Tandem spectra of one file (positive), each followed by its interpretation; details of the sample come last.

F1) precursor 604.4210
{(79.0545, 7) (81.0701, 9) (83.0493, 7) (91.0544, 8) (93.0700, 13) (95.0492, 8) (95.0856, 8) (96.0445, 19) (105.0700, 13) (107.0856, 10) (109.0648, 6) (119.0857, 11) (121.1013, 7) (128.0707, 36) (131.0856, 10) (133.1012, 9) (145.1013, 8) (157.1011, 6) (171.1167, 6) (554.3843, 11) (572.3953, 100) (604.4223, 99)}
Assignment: Composition C35H58NO7+; not identified further. (p = 0.99). tR 8.6 min.
Annotated peaks: m/z 79.0545 C6H7+; m/z 81.0701 C6H9+; m/z 83.0493 C5H7O+; m/z 91.0544 C7H7+; m/z 93.0700 C7H9+; m/z 95.0492 C6H7O+; m/z 95.0856 C7H11+; m/z 96.0445 C5H6NO+; m/z 105.0700 C8H9+; m/z 107.0856 C8H11+; m/z 109.0648 C7H9O+; m/z 119.0857 C9H11+; m/z 121.1013 C9H13+; m/z 128.0707 C6H10NO2+; m/z 131.0856 C10H11+; m/z 133.1012 C10H13+; m/z 145.1013 C11H13+; m/z 157.1011 C12H13+; m/z 171.1167 C13H15+; m/z 554.3843 C34H52NO5+ loss of CH6O2; m/z 572.3953 C34H54NO6+ loss of CH4O; m/z 604.4223 C35H58NO7+ precursor

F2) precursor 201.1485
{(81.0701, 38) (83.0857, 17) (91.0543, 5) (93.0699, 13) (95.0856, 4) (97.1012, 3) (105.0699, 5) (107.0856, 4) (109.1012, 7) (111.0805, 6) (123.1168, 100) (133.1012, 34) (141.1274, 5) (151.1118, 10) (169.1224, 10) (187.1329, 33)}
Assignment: Composition C11H21O3+; not identified further. (p = 1.00). tR 8.6 min.
Annotated peaks: m/z 81.0701 C6H9+ loss of C5H12O3; m/z 83.0857 C6H11+ loss of C5H10O3; m/z 91.0543 C7H7+ loss of C4H14O3; m/z 93.0699 C7H9+ loss of C4H12O3; m/z 105.0699 C8H9+ loss of C3H12O3; m/z 107.0856 C8H11+ loss of C3H10O3; m/z 109.1012 C8H13+ loss of C3H8O3; m/z 111.0805 C7H11O+ loss of C4H10O2; m/z 123.1168 C9H15+ loss of C2H6O3; m/z 133.1012 C10H13+ loss of CH8O3; m/z 141.1274 C9H17O+ loss of C2H4O2; m/z 151.1118 C10H15O+ loss of CH6O2; m/z 169.1224 C10H17O2+ loss of CH4O; m/z 187.1329 C10H19O3+ loss of CH2

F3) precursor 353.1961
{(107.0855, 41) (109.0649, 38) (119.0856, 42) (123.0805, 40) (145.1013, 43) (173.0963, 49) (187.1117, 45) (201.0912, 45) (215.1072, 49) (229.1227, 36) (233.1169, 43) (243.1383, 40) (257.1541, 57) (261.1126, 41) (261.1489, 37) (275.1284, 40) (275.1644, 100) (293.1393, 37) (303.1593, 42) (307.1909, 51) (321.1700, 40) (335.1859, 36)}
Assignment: Likely formula C19H28O6 ([M+H]+, ion C19H29O6+). (p = 0.76). tR 8.6 min.
Annotated peaks: m/z 107.0855 C8H11+; m/z 109.0649 C7H9O+; m/z 119.0856 C9H11+; m/z 123.0805 C8H11O+; m/z 145.1013 C11H13+; m/z 173.0963 C12H13O+ loss of C7H16O5; m/z 187.1117 C13H15O+ loss of C6H14O5; m/z 233.1169 C14H17O3+ loss of C5H12O3; m/z 243.1383 C16H19O2+ loss of C3H10O4; m/z 257.1541 C17H21O2+ loss of C2H8O4; m/z 261.1489 C16H21O3+ loss of C3H8O3; m/z 275.1284 C16H19O4+ loss of C3H10O2; m/z 275.1644 C17H23O3+ loss of C2H6O3; m/z 293.1393 C16H21O5+ loss of C3H8O; m/z 303.1593 C18H23O4+ loss of CH6O2; m/z 307.1909 C18H27O4+ loss of CH2O2; m/z 321.1700 C18H25O5+ loss of CH4O; m/z 335.1859 C19H27O5+ loss of H2O

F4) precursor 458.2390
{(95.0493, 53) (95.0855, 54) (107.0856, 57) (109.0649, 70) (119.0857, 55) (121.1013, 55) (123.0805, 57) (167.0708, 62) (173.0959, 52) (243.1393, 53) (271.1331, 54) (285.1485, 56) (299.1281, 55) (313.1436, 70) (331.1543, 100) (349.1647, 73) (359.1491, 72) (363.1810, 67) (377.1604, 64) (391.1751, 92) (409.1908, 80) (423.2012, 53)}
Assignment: Likely formula C22H32O9 ([M+NH4]+, ion C22H36NO9+). (p = 0.96). tR 8.6 min.
Annotated peaks: m/z 95.0493 C6H7O+; m/z 95.0855 C7H11+; m/z 107.0856 C8H11+; m/z 109.0649 C7H9O+; m/z 119.0857 C9H11+; m/z 121.1013 C9H13+; m/z 123.0805 C8H11O+; m/z 167.0708 C9H11O3+; m/z 173.0959 C12H13O+; m/z 313.1436 C19H21O4+ loss of C3H15NO5; m/z 331.1543 C19H23O5+ loss of C3H13NO4; m/z 349.1647 C19H25O6+ loss of C3H11NO3; m/z 359.1491 C20H23O6+ loss of C2H13NO3; m/z 363.1810 C20H27O6+ loss of C2H9NO3; m/z 377.1604 C20H25O7+ loss of C2H11NO2; m/z 391.1751 C21H27O7+ loss of CH9NO2; m/z 423.2012 C22H31O8+ loss of H2O + NH3

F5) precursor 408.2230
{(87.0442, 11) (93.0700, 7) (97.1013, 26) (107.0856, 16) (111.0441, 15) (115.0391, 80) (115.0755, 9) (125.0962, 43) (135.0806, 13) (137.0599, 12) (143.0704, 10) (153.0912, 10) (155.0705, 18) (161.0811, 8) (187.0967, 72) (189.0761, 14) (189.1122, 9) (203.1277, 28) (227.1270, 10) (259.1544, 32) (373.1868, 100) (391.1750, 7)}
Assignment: Likely formula C18H30O9 ([M+NH4]+, ion C18H34NO9+). (p = 1.00). tR 8.6 min.
Annotated peaks: m/z 87.0442 C4H7O2+; m/z 93.0700 C7H9+; m/z 97.1013 C7H13+; m/z 107.0856 C8H11+; m/z 111.0441 C6H7O2+; m/z 115.0391 C5H7O3+; m/z 115.0755 C6H11O2+; m/z 125.0962 C8H13O+; m/z 135.0806 C9H11O+; m/z 137.0599 C8H9O2+; m/z 143.0704 C7H11O3+; m/z 153.0912 C9H13O2+; m/z 155.0705 C8H11O3+; m/z 161.0811 C7H13O4+; m/z 187.0967 C9H15O4+; m/z 189.0761 C8H13O5+; m/z 189.1122 C9H17O4+; m/z 203.1277 C10H19O4+; m/z 227.1270 C12H19O4+ loss of C6H15NO5; m/z 259.1544 C13H23O5+ loss of C5H11NO4; m/z 373.1868 C18H29O8+ loss of H2O + NH3

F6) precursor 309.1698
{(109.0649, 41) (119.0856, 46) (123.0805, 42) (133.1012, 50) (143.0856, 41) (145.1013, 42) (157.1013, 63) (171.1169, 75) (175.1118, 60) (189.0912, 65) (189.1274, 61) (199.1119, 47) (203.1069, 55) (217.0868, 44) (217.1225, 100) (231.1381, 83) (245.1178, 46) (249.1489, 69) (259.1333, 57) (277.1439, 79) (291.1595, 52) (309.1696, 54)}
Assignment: Composition C17H25O5+; not identified further. (p = 0.91). tR 8.7 min.
Annotated peaks: m/z 109.0649 C7H9O+; m/z 119.0856 C9H11+ loss of C8H14O5; m/z 123.0805 C8H11O+ loss of C9H14O4; m/z 133.1012 C10H13+ loss of C7H12O5; m/z 143.0856 C11H11+ loss of C6H14O5; m/z 145.1013 C11H13+ loss of C6H12O5; m/z 157.1013 C12H13+ loss of C5H12O5; m/z 171.1169 C13H15+ loss of C4H10O5; m/z 175.1118 C12H15O+ loss of C5H10O4; m/z 189.0912 C12H13O2+ loss of C5H12O3; m/z 189.1274 C13H17O+ loss of C4H8O4; m/z 199.1119 C14H15O+ loss of C3H10O4; m/z 203.1069 C13H15O2+ loss of C4H10O3; m/z 217.1225 C14H17O2+ loss of C3H8O3; m/z 231.1381 C15H19O2+ loss of C2H6O3; m/z 245.1178 C15H17O3+ loss of C2H8O2; m/z 249.1489 C15H21O3+ loss of C2H4O2; m/z 259.1333 C16H19O3+ loss of CH6O2; m/z 277.1439 C16H21O4+ loss of CH4O; m/z 291.1595 C17H23O4+ loss of H2O; m/z 309.1696 C17H25O5+ precursor

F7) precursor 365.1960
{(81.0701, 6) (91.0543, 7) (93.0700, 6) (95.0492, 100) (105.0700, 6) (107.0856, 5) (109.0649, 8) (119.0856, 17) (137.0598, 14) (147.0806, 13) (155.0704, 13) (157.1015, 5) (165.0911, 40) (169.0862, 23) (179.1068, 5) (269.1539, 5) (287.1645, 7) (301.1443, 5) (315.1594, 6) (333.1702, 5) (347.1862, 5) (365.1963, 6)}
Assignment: Composition C20H29O6+; not identified further. (p = 1.00). tR 8.7 min.
Annotated peaks: m/z 81.0701 C6H9+; m/z 91.0543 C7H7+; m/z 93.0700 C7H9+; m/z 95.0492 C6H7O+; m/z 105.0700 C8H9+; m/z 107.0856 C8H11+; m/z 109.0649 C7H9O+; m/z 119.0856 C9H11+; m/z 137.0598 C8H9O2+; m/z 147.0806 C10H11O+; m/z 155.0704 C8H11O3+; m/z 157.1015 C12H13+; m/z 165.0911 C10H13O2+; m/z 169.0862 C9H13O3+ loss of C11H16O3; m/z 179.1068 C11H15O2+ loss of C9H14O4; m/z 269.1539 C18H21O2+ loss of C2H8O4; m/z 287.1645 C18H23O3+ loss of C2H6O3; m/z 301.1443 C18H21O4+ loss of C2H8O2; m/z 315.1594 C19H23O4+ loss of CH6O2; m/z 333.1702 C19H25O5+ loss of CH4O; m/z 347.1862 C20H27O5+ loss of H2O; m/z 365.1963 C20H29O6+ precursor

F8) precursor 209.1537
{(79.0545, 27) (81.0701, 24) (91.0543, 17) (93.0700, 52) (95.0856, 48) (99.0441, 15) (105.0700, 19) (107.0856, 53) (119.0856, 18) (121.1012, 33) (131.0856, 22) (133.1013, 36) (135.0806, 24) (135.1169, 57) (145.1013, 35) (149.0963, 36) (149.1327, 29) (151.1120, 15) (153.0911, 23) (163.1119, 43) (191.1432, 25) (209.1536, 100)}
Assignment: Composition C13H21O2+; not identified further. (p = 1.00). tR 8.7 min.
Annotated peaks: m/z 79.0545 C6H7+ loss of C7H14O2; m/z 81.0701 C6H9+ loss of C7H12O2; m/z 91.0543 C7H7+ loss of C6H14O2; m/z 93.0700 C7H9+ loss of C6H12O2; m/z 95.0856 C7H11+ loss of C6H10O2; m/z 99.0441 C5H7O2+ loss of C8H14; m/z 105.0700 C8H9+ loss of C5H12O2; m/z 107.0856 C8H11+ loss of C5H10O2; m/z 119.0856 C9H11+ loss of C4H10O2; m/z 121.1012 C9H13+ loss of C4H8O2; m/z 131.0856 C10H11+ loss of C3H10O2; m/z 133.1013 C10H13+ loss of C3H8O2; m/z 135.0806 C9H11O+ loss of C4H10O; m/z 135.1169 C10H15+ loss of C3H6O2; m/z 145.1013 C11H13+ loss of C2H8O2; m/z 149.0963 C10H13O+ loss of C3H8O; m/z 149.1327 C11H17+ loss of C2H4O2; m/z 151.1120 C10H15O+ loss of C3H6O; m/z 153.0911 C9H13O2+ loss of C4H8; m/z 163.1119 C11H15O+ loss of C2H6O; m/z 191.1432 C13H19O+ loss of H2O; m/z 209.1536 C13H21O2+ precursor

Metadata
Acquired on: Q Exactive
Study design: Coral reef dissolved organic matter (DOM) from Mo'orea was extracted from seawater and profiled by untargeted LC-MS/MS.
Run type: standard
Method: Q Exactive LC-MS/MS, PPL extract
Study: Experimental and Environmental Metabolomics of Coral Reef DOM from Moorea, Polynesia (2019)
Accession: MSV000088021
